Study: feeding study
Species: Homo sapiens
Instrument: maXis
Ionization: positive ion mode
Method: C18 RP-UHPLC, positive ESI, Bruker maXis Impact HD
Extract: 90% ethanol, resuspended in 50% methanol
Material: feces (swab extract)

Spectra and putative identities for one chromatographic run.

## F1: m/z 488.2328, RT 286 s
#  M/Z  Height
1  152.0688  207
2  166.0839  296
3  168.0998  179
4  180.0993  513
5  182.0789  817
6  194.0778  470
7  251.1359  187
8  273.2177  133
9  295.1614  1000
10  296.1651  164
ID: Not annotated.

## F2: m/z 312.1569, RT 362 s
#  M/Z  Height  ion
1  105.0322  517  C7H5O+
2  131.0476  93  C9H7O+ (C10H15NO2 lost)
3  141.0682  384  C11H9+ (C8H13NO3 lost)
4  142.0717  43
5  149.0580  1000  C9H9O2+ (C10H13NO lost)
6  169.0632  576  C12H9O+ (C7H13NO2 lost)
7  170.0667  63
8  197.0582  146  C13H9O2+ (C6H13NO lost)
9  199.0737  119  C13H11O2+ (C6H11NO lost)
10  227.0680  254  C14H11O3+ (C5H11N lost)
ID: The ion is C19H22NO3+. Likely class: Benzodioxoles. Confidence 1.00.

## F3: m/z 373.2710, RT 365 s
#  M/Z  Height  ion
1  107.0843  152  C8H11+
2  119.0841  141  C9H11+
3  135.1144  146
4  145.0997  175  C11H13+
5  147.1160  145  C11H15+
6  149.0588  1000  C9H9O2+
7  161.1309  140  C12H17+
8  337.2491  337  C24H33O+ (2 H2O lost)
9  355.2619  320  C24H35O2+ (H2O lost)
10  357.2738  132
ID: Ion formula probably C24H37O3+. Confidence 0.66.

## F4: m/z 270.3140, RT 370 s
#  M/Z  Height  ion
1  97.0640  30
2  102.1263  33  C6H16N+ (C12H24 lost)
3  107.0848  27
4  119.0848  28
5  121.0982  27
6  123.0789  60
7  123.1147  26
8  186.2198  296  C12H28N+ (C6H12 lost)
9  187.2250  24
10  270.3141  1000  precursor
ID: The ion is C18H40N+. Confidence 0.98.

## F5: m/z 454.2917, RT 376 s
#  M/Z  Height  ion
1  109.1022  108
2  123.0796  124
3  139.0773  82
4  155.0098  94  C3H8O5P+
5  181.0808  82
6  209.0771  125
7  237.1089  98
8  282.2787  127  C18H36NO+ (C3H9O6P lost)
9  313.2732  1000  C19H37O3+ (C2H8NO4P lost)
10  314.2778  195
ID: Level 3: LPE 16:0 | C21H44NO7P | [M+H]+.

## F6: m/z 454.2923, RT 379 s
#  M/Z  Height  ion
1  95.0844  26
2  109.1006  23
3  155.0095  50  C3H8O5P+
4  173.0209  25
5  239.2367  37
6  282.2779  168  C18H36NO+ (C3H9O6P lost)
7  283.2822  34
8  313.2734  1000  C19H37O3+ (C2H8NO4P lost)
9  314.2771  208
10  315.2793  28
ID: Lipid: LPE 16:0 (C21H44NO7P, [M+H]+).

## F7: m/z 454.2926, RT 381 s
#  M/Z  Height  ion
1  95.0850  49  C7H11+
2  98.9833  96  H4O4P+
3  109.1012  38
4  123.0413  34
5  155.0098  245  C3H8O5P+
6  173.0204  34
7  282.2781  183  C18H36NO+ (C3H9O6P lost)
8  313.2737  1000  C19H37O3+ (C2H8NO4P lost)
9  314.2775  234
10  315.2773  40
ID: Fragments are those of a lysophosphatidylethanolamine. Mass fits LPE 16:0, C21H44NO7P, as [M+H]+.

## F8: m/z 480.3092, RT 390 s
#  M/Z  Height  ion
1  97.0638  245  C6H9O+
2  123.0414  573
3  123.0805  408
4  149.0967  240  C10H13O+
5  165.0910  473  C10H13O2+
6  179.0666  217
7  181.0834  240
8  197.0745  219
9  237.1114  258  C13H17O4+
10  339.2888  1000  C21H39O3+ (C2H8NO4P lost)
ID: Lipid: LPE 18:1 (C23H46NO7P, [M+H]+).

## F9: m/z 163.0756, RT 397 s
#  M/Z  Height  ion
1  77.0387  359  C6H5+ (C4H6O2 lost)
2  81.0334  32
3  95.0490  159  C6H7O+ (C4H4O lost)
4  105.0338  1000  C7H5O+ (C3H6O lost)
5  106.0370  73
ID: The ion is C10H11O2+. Confidence 1.00.
Ranked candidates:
- Allyl benzoate, C=CCOC(=O)c1ccccc1 as [M+H]+, p=0.19
- Benzoylacetone, CC(=O)CC(=O)c1ccccc1 as [M+H]+, p=0.07
- cyclopropyl benzoate, O=C(OC1CC1)c1ccccc1 as [M+H]+, p=0.04
- 3-hydroxypropyl benzoate, O=C(OCCCO)c1ccccc1 as [M+H-H2O]+, p=0.03
- 2-hydroxypropyl benzoate, CC(O)COC(=O)c1ccccc1 as [M+H-H2O]+, p=0.03
- other, p=0.64

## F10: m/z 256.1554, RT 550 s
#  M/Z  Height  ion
1  95.0854  241  C7H11+ (C6H11NO4 lost)
2  97.0644  220  C6H9O+ (C7H13NO3 lost)
3  98.0597  226  C5H8NO+ (C8H14O3 lost)
4  107.0858  179  C8H11+ (C5H11NO4 lost)
5  109.1013  270  C8H13+ (C5H9NO4 lost)
6  122.0715  173  C8H10O+•
7  123.0800  347
8  137.0963  1000  C9H13O+ (C4H9NO3 lost)
9  139.0739  281  C8H11O2+ (C5H11NO2 lost)
10  179.1080  187
ID: The ion is C13H22NO4+. Confidence 0.97.

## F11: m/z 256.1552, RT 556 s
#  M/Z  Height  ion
1  95.0869  188
2  97.0650  176  C6H9O+ (C7H13NO3 lost)
3  98.0608  151  C5H8NO+ (C8H14O3 lost)
4  107.0862  210  C8H11+ (C5H11NO4 lost)
5  109.1006  323  C8H13+ (C5H9NO4 lost)
6  119.0869  145
7  122.0748  142
8  123.0812  305
9  137.0967  1000  C9H13O+ (C4H9NO3 lost)
10  139.0747  448  C8H11O2+ (C5H11NO2 lost)
ID: The ion is C13H22NO4+. Confidence 0.97.

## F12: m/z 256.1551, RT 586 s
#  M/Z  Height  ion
1  95.0858  157  C7H11+ (C6H11NO4 lost)
2  97.0652  114  C6H9O+ (C7H13NO3 lost)
3  109.1021  148
4  121.1020  115
5  122.0729  114  C8H10O+•
6  123.0802  250
7  137.0965  1000  C9H13O+ (C4H9NO3 lost)
8  138.0974  117
9  139.0751  274  C8H11O2+ (C5H11NO2 lost)
10  179.1070  247  C11H15O2+ (C2H7NO2 lost)
ID: The ion is C13H22NO4+. Confidence 0.97.

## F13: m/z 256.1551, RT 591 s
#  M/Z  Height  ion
1  95.0848  184  C7H11+ (C6H11NO4 lost)
2  97.0643  141  C6H9O+ (C7H13NO3 lost)
3  99.0448  95  C5H7O2+ (C8H15NO2 lost)
4  109.1014  231  C8H13+ (C5H9NO4 lost)
5  121.1009  100  C9H13+ (C4H9NO4 lost)
6  123.0802  262
7  137.0961  1000  C9H13O+ (C4H9NO3 lost)
8  138.0981  97
9  139.0751  199  C8H11O2+ (C5H11NO2 lost)
10  179.1078  197
ID: The ion is C13H22NO4+. Confidence 0.97.

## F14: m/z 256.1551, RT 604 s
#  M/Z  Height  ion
1  95.0844  102  C7H11+ (C6H11NO4 lost)
2  97.0642  100  C6H9O+ (C7H13NO3 lost)
3  109.1014  203  C8H13+ (C5H9NO4 lost)
4  122.0729  102  C8H10O+•
5  123.0798  216
6  133.1020  87
7  137.0965  1000  C9H13O+ (C4H9NO3 lost)
8  138.0975  107
9  139.0751  237  C8H11O2+ (C5H11NO2 lost)
10  179.1075  200
ID: The ion is C13H22NO4+. Confidence 0.97.

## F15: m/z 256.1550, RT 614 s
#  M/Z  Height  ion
1  95.0852  174  C7H11+ (C6H11NO4 lost)
2  97.0651  134  C6H9O+ (C7H13NO3 lost)
3  109.1013  227  C8H13+ (C5H9NO4 lost)
4  121.0991  78
5  122.0723  85
6  123.0792  173
7  137.0963  1000  C9H13O+ (C4H9NO3 lost)
8  138.0963  96
9  139.0756  239  C8H11O2+ (C5H11NO2 lost)
10  179.1067  178  C11H15O2+ (C2H7NO2 lost)
ID: The ion is C13H22NO4+. Confidence 0.97.

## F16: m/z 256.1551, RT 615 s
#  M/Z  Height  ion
1  95.0854  213  C7H11+ (C6H11NO4 lost)
2  97.0641  132  C6H9O+ (C7H13NO3 lost)
3  100.0761  93  C5H10NO+ (C8H12O3 lost)
4  109.1006  224  C8H13+ (C5H9NO4 lost)
5  111.0808  87  C7H11O+ (C6H11NO3 lost)
6  122.0718  97
7  123.0805  264
8  137.0961  1000  C9H13O+ (C4H9NO3 lost)
9  139.0751  284  C8H11O2+ (C5H11NO2 lost)
10  179.1066  227  C11H15O2+ (C2H7NO2 lost)
ID: The ion is C13H22NO4+. Confidence 0.97.

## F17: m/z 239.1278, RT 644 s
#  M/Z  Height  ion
1  95.0843  188  C7H11+ (C6H8O4 lost)
2  105.0697  145  C8H9+ (C5H10O4 lost)
3  107.0852  173  C8H11+ (C5H8O4 lost)
4  109.0649  125  C7H9O+ (C6H10O3 lost)
5  121.0651  142  C8H9O+ (C5H10O3 lost)
6  121.1018  291  C9H13+ (C4H6O4 lost)
7  123.0802  1000
8  130.0782  120  C10H10+•
9  137.0963  306  C9H13O+ (C4H6O3 lost)
10  163.1095  149
ID: The ion is C13H19O4+. Confidence 0.96.
Ranked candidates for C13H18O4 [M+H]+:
- CC12C=CC3(OO1)C(C)(C)CCC(=O)C3(C)O2, p=0.12
- other, p=0.88

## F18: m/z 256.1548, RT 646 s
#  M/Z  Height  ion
1  95.0849  160  C7H11+ (C6H11NO4 lost)
2  97.0646  120  C6H9O+ (C7H13NO3 lost)
3  99.0432  72  C5H7O2+ (C8H15NO2 lost)
4  109.1011  208  C8H13+ (C5H9NO4 lost)
5  121.1021  71
6  123.0806  250
7  137.0957  1000  C9H13O+ (C4H9NO3 lost)
8  138.0976  78
9  139.0751  260  C8H11O2+ (C5H11NO2 lost)
10  179.1058  141  C11H15O2+ (C2H7NO2 lost)
ID: The ion is C13H22NO4+. Confidence 0.97.

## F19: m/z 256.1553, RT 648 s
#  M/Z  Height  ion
1  95.0855  182  C7H11+ (C6H11NO4 lost)
2  97.0633  105  C6H9O+ (C7H13NO3 lost)
3  98.0587  94  C5H8NO+ (C8H14O3 lost)
4  109.1017  147  C8H13+ (C5H9NO4 lost)
5  123.0804  227
6  137.0960  1000  C9H13O+ (C4H9NO3 lost)
7  138.0973  97
8  139.0746  282  C8H11O2+ (C5H11NO2 lost)
9  179.1070  196  C11H15O2+ (C2H7NO2 lost)
10  256.1547  77  precursor
ID: The ion is C13H22NO4+. Confidence 0.97.

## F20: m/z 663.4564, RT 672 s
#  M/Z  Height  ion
1  383.1420  90  C22H24O4P+
2  439.2050  436
3  440.2081  112
4  495.2679  1000
5  496.2705  421
6  551.3303  688  C34H48O4P+ (C8H16 lost)
7  552.3337  220
8  607.3918  389  C38H56O4P+ (C4H8 lost)
9  608.3951  161
10  663.4532  132  precursor
ID: Putatively Tris(2,4-di-tert-butylphenyl)phosphate (C42H63O4P, [M+H]+): CC(C)(C)c1ccc(OP(=O)(Oc2ccc(C(C)(C)C)cc2C(C)(C)C)Oc2ccc(C(C)(C)C)cc2C(C)(C)C)c(C(C)(C)C)c1

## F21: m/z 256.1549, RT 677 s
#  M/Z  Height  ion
1  95.0855  190  C7H11+ (C6H11NO4 lost)
2  97.0640  123  C6H9O+ (C7H13NO3 lost)
3  99.0436  102  C5H7O2+ (C8H15NO2 lost)
4  109.1010  164  C8H13+ (C5H9NO4 lost)
5  122.0713  108  C8H10O+•
6  123.0794  256
7  137.0960  1000  C9H13O+ (C4H9NO3 lost)
8  138.1014  162
9  139.0749  312  C8H11O2+ (C5H11NO2 lost)
10  179.1062  195  C11H15O2+ (C2H7NO2 lost)
ID: The ion is C13H22NO4+. Confidence 0.97.

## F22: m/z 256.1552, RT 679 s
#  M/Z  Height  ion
1  95.0855  193  C7H11+ (C6H11NO4 lost)
2  109.1009  250  C8H13+ (C5H9NO4 lost)
3  121.0995  81  C9H13+ (C4H9NO4 lost)
4  122.0742  98
5  123.0799  165
6  137.0959  1000  C9H13O+ (C4H9NO3 lost)
7  138.0979  85
8  139.0750  215  C8H11O2+ (C5H11NO2 lost)
9  179.1075  150
10  256.1556  84  precursor
ID: The ion is C13H22NO4+. Confidence 0.97.

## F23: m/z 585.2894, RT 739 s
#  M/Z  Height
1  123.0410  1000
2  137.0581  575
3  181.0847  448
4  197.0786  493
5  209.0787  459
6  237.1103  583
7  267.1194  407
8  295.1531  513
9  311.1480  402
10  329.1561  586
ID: Unassigned.

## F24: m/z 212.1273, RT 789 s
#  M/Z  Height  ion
1  93.0690  391  C7H9+ (C4H9NO3 lost)
2  95.0483  250  C6H7O+ (C5H11NO2 lost)
3  95.0741  207
4  96.0799  782  C6H10N+ (C5H8O3 lost)
5  110.0956  1000  C7H12N+ (C4H6O3 lost)
6  111.0801  616  C7H11O+ (C4H7NO2 lost)
7  112.0752  603  C6H10NO+ (C5H8O2 lost)
8  152.1075  376  C9H14NO+ (C2H4O2 lost)
9  153.0902  193  C9H13O2+ (C2H5NO lost)
10  212.1311  194
ID: The ion is C11H18NO3+. Confidence 0.99.
